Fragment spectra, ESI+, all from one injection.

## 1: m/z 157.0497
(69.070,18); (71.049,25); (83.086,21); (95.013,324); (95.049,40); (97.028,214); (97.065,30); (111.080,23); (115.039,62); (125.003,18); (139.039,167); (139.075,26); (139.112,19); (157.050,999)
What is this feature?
Ion formula C7H9O4+; adduct and structure open. Estimated probability 1.00. Eluted at 2.9 min.
Fragment ions: 69.070 C5H9+ (loss of C2O4); 71.049 C4H7O+ (loss of C3H2O3); 95.013 C5H3O2+ (loss of C2H6O2); 95.049 C6H7O+ (loss of CH2O3); 97.028 C5H5O2+ (loss of C2H4O2); 115.039 C5H7O3+ (loss of C2H2O); 139.039 C7H7O3+ (loss of H2O); 157.050 C7H9O4+ precursor

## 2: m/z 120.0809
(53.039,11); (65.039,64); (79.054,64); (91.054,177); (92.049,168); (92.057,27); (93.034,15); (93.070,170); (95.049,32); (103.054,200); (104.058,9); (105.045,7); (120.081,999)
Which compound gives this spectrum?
Ion formula C8H10N+; adduct and structure open. Estimated probability 1.00. Eluted at 2.8 min.
Fragment ions: 53.039 C4H5+ (loss of C4H5N); 65.039 C5H5+ (loss of C3H5N); 79.054 C6H7+ (loss of C2H3N); 91.054 C7H7+ (loss of CH3N); 92.049 C6H6N+ (loss of C2H4); 93.070 C7H9+ (loss of HCN); 103.054 C8H7+ (loss of NH3); 120.081 C8H10N+ precursor

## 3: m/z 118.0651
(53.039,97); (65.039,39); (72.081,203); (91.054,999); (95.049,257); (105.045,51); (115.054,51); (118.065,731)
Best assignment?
Ion formula C8H8N+; adduct and structure open. Estimated probability 1.00. Eluted at 2.7 min.
Fragment ions: 53.039 C4H5+ (loss of C4H3N); 91.054 C7H7+ (loss of HCN)

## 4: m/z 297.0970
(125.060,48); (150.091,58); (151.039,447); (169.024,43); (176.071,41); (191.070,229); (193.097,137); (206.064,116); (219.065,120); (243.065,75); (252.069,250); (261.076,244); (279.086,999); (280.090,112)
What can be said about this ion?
Ion C14H17O7+, likely [M+H]+ of C14H16O7; structure open. Estimated probability 0.95. Eluted at 2.8 min.
Candidates for C14H16O7 [M+H]+, with the chance of each: Cc1cc(O)cc2c1C(=O)CC(O)(CC(O)CC(=O)O)O2 (in silico): 0.10; CC(=O)Oc1cc(O)c(C)cc1C(=O)CC(O)CC(=O)O: 0.09; not listed: 0.81
Fragment ions: 125.060 C7H9O2+; 151.039 C8H7O3+; 191.070 C11H11O3+; 219.065 C12H11O4+ (loss of C2H6O3); 243.065 C14H11O4+ (loss of 3 H2O); 261.076 C14H13O5+ (loss of 2 H2O); 279.086 C14H15O6+ (loss of H2O)

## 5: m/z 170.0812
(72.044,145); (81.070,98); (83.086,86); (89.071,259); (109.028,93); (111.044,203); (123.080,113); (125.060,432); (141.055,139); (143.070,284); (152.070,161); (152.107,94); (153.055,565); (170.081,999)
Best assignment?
Ion formula C8H12NO3+; adduct and structure open. Estimated probability 0.97. Eluted at 2.8 min.
Fragment ions: 72.044 C3H6NO+ (loss of C5H6O2); 81.070 C6H9+ (loss of C2H3NO3); 83.086 C6H11+ (loss of C2HNO3); 109.028 C6H5O2+ (loss of C2H7NO); 111.044 C6H7O2+ (loss of C2H5NO); 125.060 C7H9O2+ (loss of CH3NO); 141.055 C7H9O3+ (loss of CH3N); 143.070 C7H11O3+ (loss of HCN); 152.070 C8H10NO2+ (loss of H2O); 153.055 C8H9O3+ (loss of NH3); 170.081 C8H12NO3+ precursor

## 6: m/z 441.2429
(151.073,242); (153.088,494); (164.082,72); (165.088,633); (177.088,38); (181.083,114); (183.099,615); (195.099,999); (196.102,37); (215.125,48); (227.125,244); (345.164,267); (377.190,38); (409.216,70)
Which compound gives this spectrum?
Unassigned. Eluted at 2.9 min.

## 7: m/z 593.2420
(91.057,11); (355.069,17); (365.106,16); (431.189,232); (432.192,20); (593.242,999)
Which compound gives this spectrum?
Ion C24H42NaO15+, likely [M+Na]+ of C24H42O15; structure open. Estimated probability 0.98. Eluted at 2.8 min.
Fragment ions: 365.106 C12H22NaO11+; 431.189 C18H32NaO10+; 593.242 C24H42NaO15+ precursor

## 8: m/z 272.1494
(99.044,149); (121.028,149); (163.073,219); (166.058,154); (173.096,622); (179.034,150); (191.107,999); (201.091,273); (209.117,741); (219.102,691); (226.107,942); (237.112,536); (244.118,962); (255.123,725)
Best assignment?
Ion formula C13H22NO5+; adduct and structure open. Estimated probability 1.00. Eluted at 2.9 min.
Fragment ions: 99.044 C5H7O2+; 121.028 C7H5O2+; 173.096 C12H13O+ (loss of CH9NO4); 191.107 C12H15O2+ (loss of CH7NO3); 201.091 C13H13O2+ (loss of H9NO3); 209.117 C12H17O3+ (loss of CH5NO2); 219.102 C13H15O3+ (loss of 2 H2O + NH3); 226.107 C11H16NO4+ (loss of C2H6O); 237.112 C13H17O4+ (loss of H2O + NH3); 244.118 C11H18NO5+ (loss of C2H4); 255.123 C13H19O5+ (loss of NH3)

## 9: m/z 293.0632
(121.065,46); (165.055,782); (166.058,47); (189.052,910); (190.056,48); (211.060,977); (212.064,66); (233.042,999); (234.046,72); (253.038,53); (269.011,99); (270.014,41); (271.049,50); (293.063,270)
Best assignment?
Ion C12H14NaO7+, likely [M+Na]+ of C12H14O7; structure open. Estimated probability 0.97. Eluted at 2.7 min.
Fragment ions: 121.065 C8H9O+; 165.055 C9H9O3+; 189.052 C9H10NaO3+; 211.060 C10H11O5+ (loss of C2H3NaO2); 233.042 C10H10NaO5+ (loss of C2H4O2); 293.063 C12H14NaO7+ precursor

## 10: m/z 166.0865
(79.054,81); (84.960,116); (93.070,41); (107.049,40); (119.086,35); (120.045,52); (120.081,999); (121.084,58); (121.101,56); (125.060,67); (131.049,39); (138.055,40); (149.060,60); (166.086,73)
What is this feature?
Ion formula C9H12NO2+; adduct and structure open. May be an in-source fragment. Estimated probability 1.00. Eluted at 2.8 min.
Fragment ions: 79.054 C6H7+ (loss of C3H5NO2); 93.070 C7H9+ (loss of C2H3NO2); 120.045 C7H6NO+ (loss of C2H6O); 120.081 C8H10N+ (loss of CH2O2); 125.060 C7H9O2+ (loss of C2H3N); 138.055 C7H8NO2+ (loss of C2H4); 149.060 C9H9O2+ (loss of NH3); 166.086 C9H12NO2+ precursor

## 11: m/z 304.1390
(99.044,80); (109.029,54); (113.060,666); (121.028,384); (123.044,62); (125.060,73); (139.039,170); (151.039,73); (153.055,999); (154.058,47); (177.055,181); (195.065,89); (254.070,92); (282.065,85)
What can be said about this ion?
Ion C13H22NO7+, likely [M+NH4]+ of C13H18O7; structure open. Estimated probability 1.00. Eluted at 2.8 min.
Fragment ions: 99.044 C5H7O2+; 109.029 C6H5O2+; 113.060 C6H9O2+; 121.028 C7H5O2+; 123.044 C7H7O2+; 125.060 C7H9O2+; 139.039 C7H7O3+; 151.039 C8H7O3+; 153.055 C8H9O3+; 177.055 C10H9O3+; 195.065 C10H11O4+

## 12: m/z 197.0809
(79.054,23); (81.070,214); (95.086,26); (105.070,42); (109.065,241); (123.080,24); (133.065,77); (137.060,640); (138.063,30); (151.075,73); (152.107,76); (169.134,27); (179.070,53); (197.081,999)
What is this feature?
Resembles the [M+H]+ spectrum of Terrein (CCCC1CC(=O)C(=O)C1=O, m/z 155.0703); the precursor differs by +C2H2O. That gives C10H12O4 ([M+H]+). Likely change: an acetyl group added. The formula is firmer than the structure. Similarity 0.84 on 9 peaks. Eluted at 2.8 min.
Fragment ions: 79.054 C6H7+; 81.070 C6H9+; 109.065 C7H9O+ (loss of C3H4O3); 123.080 C8H11O+ (loss of C2H2O3); 133.065 C9H9O+ (loss of CH2O2 + H2O); 137.060 C8H9O2+ (loss of C2H4O2); 151.075 C9H11O2+ (loss of CH2O2); 179.070 C10H11O3+ (loss of H2O); 197.081 C10H13O4+ precursor

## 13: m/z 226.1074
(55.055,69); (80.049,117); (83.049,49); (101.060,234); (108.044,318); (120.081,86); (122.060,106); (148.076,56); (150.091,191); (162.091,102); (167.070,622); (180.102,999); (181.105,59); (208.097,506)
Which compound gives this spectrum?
Ion C11H16NO4+, likely [M+H]+ of C11H15NO4; structure open. Estimated probability 0.99. Eluted at 2.7 min.
Candidates for C11H15NO4 [M+H]+, with the chance of each: 5-[2-formyl-5-(hydroxymethyl)pyrrol-1-yl]pentanoic acid, O=Cc1ccc(CO)n1CCCCC(=O)O (in silico): 0.11; not listed: 0.89
Fragment ions: 55.055 C4H7+; 80.049 C5H6N+; 83.049 C5H7O+; 101.060 C5H9O2+; 108.044 C6H6NO+; 120.081 C8H10N+; 122.060 C7H8NO+; 148.076 C9H10NO+ (loss of C2H6O3); 150.091 C9H12NO+ (loss of C2H4O3); 162.091 C10H12NO+ (loss of CH2O2 + H2O); 167.070 C9H11O3+ (loss of C2H5NO); 180.102 C10H14NO2+ (loss of CH2O2); 208.097 C11H14NO3+ (loss of H2O)

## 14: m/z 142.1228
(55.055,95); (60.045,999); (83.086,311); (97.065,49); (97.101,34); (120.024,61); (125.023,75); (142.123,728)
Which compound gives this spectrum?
Ion C8H16NO+, likely [M+H]+ of C8H15NO; structure open. Estimated probability 0.93. Eluted at 2.8 min.
Candidates for C8H15NO [M+H]+, with the chance of each: N-Cyclohexylacetamide, CC(=O)NC1CCCCC1: 0.47; not listed: 0.53
Fragment ions: 55.055 C4H7+ (loss of C4H9NO); 60.045 C2H6NO+ (loss of C6H10); 83.086 C6H11+ (loss of C2H5NO); 97.065 C6H9O+ (loss of C2H7N); 142.123 C8H16NO+ precursor

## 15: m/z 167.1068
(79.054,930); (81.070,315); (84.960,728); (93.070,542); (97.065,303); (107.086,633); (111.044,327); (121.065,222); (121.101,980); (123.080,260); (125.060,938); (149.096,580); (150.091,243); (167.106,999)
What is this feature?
Ion C10H15O2+, likely [M+H]+ of C10H14O2; structure open. Estimated probability 0.75. Eluted at 2.7 min.
Candidates for C10H14O2 [M+H]+, with the chance of each: Perillic acid, C=C(C)C1CC=C(C(=O)O)CC1: 0.20; myrtenic acid, CC1(C)C2CC=C(C(=O)O)C1C2: 0.06; not listed: 0.74
Fragment ions: 79.054 C6H7+ (loss of C4H8O2); 81.070 C6H9+ (loss of C4H6O2); 93.070 C7H9+ (loss of C3H6O2); 97.065 C6H9O+ (loss of C4H6O); 107.086 C8H11+ (loss of C2H4O2); 111.044 C6H7O2+ (loss of C4H8); 121.065 C8H9O+ (loss of C2H6O); 121.101 C9H13+ (loss of CH2O2); 123.080 C8H11O+ (loss of C2H4O); 125.060 C7H9O2+ (loss of C3H6); 149.096 C10H13O+ (loss of H2O); 167.106 C10H15O2+ precursor

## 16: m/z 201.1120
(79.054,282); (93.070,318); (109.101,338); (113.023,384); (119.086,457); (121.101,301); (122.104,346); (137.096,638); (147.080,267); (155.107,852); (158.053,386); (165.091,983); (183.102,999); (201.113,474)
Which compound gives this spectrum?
Ion formula C10H17O4+; adduct and structure open. Estimated probability 1.00. Eluted at 2.7 min.
Fragment ions: 79.054 C6H7+; 93.070 C7H9+; 109.101 C8H13+ (loss of C2H4O4); 113.023 C5H5O3+ (loss of C5H12O); 119.086 C9H11+ (loss of CH6O4); 121.101 C9H13+ (loss of CH4O4); 137.096 C9H13O+ (loss of CH2O2 + H2O); 147.080 C10H11O+ (loss of 3 H2O); 155.107 C9H15O2+ (loss of CH2O2); 165.091 C10H13O2+ (loss of 2 H2O); 183.102 C10H15O3+ (loss of H2O); 201.113 C10H17O4+ precursor

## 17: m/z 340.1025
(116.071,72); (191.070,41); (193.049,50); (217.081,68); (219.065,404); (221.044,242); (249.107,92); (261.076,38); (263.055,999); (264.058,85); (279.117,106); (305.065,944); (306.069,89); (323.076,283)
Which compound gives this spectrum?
Ion formula C15H18NO8+; adduct and structure open. Estimated probability 1.00. Eluted at 2.9 min.
Fragment ions: 191.070 C11H11O3+; 193.049 C10H9O4+; 219.065 C12H11O4+; 221.044 C11H9O5+; 263.055 C13H11O6+ (loss of C2H7NO2); 305.065 C15H13O7+ (loss of H2O + NH3); 323.076 C15H15O8+ (loss of NH3)

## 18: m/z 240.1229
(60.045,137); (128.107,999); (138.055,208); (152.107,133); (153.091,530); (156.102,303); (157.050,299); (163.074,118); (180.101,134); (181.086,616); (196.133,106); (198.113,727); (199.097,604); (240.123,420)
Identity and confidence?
Ion formula C12H18NO4+; adduct and structure open. Estimated probability 1.00. Eluted at 2.9 min.
Fragment ions: 60.045 C2H6NO+; 128.107 C7H14NO+; 138.055 C7H8NO2+; 152.107 C9H14NO+ (loss of C3H4O3); 153.091 C9H13O2+ (loss of C3H5NO2); 156.102 C8H14NO2+ (loss of C4H4O2); 157.050 C7H9O4+ (loss of C5H9N); 180.101 C10H14NO2+ (loss of C2H4O2); 181.086 C10H13O3+ (loss of C2H5NO); 196.133 C11H18NO2+ (loss of CO2); 198.113 C10H16NO3+ (loss of C2H2O); 199.097 C10H15O4+ (loss of C2H3N); 240.123 C12H18NO4+ precursor

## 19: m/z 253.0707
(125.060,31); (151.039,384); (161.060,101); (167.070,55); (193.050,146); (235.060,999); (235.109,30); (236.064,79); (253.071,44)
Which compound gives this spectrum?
Ion C12H13O6+, likely [M+H]+ of C12H12O6; structure open. Estimated probability 0.99. Eluted at 2.8 min.
Candidates for C12H12O6 [M+H]+, with the chance of each: Cc1cc(O)cc2c1C(=O)CC(O)(CC(=O)O)O2 (in silico): 0.10; 5-(2,4-dihydroxy-6-methylphenyl)-3,5-dioxopentanoic acid, Cc1cc(O)cc(O)c1C(=O)CC(=O)CC(=O)O: 0.06; CC1(O)CC(=O)c2c(CC(=O)O)cc(O)cc2O1 (in silico): 0.06; not listed: 0.78
Fragment ions: 151.039 C8H7O3+; 161.060 C10H9O2+ (loss of C2H4O4); 167.070 C9H11O3+ (loss of C3H2O3); 193.050 C10H9O4+ (loss of C2H4O2); 235.060 C12H11O5+ (loss of H2O); 253.071 C12H13O6+ precursor

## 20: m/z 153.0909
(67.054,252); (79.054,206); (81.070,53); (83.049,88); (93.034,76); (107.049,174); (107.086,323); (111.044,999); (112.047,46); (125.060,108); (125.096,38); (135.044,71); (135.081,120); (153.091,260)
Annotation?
Ion formula C9H13O2+; adduct and structure open. Estimated probability 1.00. Eluted at 2.9 min.
Fragment ions: 67.054 C5H7+ (loss of C4H6O2); 79.054 C6H7+ (loss of C3H6O2); 81.070 C6H9+ (loss of C3H4O2); 83.049 C5H7O+ (loss of C4H6O); 93.034 C6H5O+ (loss of C3H8O); 107.049 C7H7O+ (loss of C2H6O); 107.086 C8H11+ (loss of CH2O2); 111.044 C6H7O2+ (loss of C3H6); 125.060 C7H9O2+ (loss of C2H4); 135.081 C9H11O+ (loss of H2O); 153.091 C9H13O2+ precursor

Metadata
Mass spectrometer: Q Exactive
Study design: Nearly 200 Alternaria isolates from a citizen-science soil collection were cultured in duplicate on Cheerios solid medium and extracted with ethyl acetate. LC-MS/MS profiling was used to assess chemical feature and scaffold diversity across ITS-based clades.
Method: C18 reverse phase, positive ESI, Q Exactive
Run type: pooled QC
Dataset: Chemical and Genetic Fungal Diversity
